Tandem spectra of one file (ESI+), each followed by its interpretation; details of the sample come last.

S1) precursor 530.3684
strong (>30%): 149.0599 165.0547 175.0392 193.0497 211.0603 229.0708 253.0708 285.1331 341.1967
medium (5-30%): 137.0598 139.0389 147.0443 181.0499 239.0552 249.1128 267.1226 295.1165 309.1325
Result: Ion C28H52NO8+, likely [M+NH4]+ of C28H48O8; structure open. RT = 11.3 min.
Assigned peaks: m/z 341.1967 C18H29O6+ | m/z 285.1331 C14H21O6+ | m/z 267.1226 C14H19O5+ | m/z 253.0708 C12H13O6+ | m/z 249.1128 C14H17O4+ | m/z 239.0552 C11H11O6+ | m/z 229.0708 C10H13O6+ | m/z 211.0603 C10H11O5+ | m/z 193.0497 C10H9O4+ | m/z 181.0499 C9H9O4+ | m/z 175.0392 C10H7O3+ | m/z 165.0547 C9H9O3+ | m/z 149.0599 C9H9O2+ | m/z 147.0443 C9H7O2+ | m/z 139.0389 C7H7O3+ | m/z 137.0598 C8H9O2+

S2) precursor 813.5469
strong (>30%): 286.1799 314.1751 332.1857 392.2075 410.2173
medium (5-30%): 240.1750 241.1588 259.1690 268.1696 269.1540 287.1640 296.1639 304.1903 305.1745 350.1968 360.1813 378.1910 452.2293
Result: Not annotated. RT = 11.5 min

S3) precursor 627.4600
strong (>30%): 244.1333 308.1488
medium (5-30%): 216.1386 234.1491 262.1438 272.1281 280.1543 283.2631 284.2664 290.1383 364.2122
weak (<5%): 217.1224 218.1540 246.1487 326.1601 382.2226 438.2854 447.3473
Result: Unknown. RT = 11.4 min

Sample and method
Species: Pseudo-nitzschia delicatissima
MS platform: Q-Exactive
Material: culture dissolved organic matter
Extract: filtered (DOM)
Title: Pseudonitzschia Metabolomes
Repository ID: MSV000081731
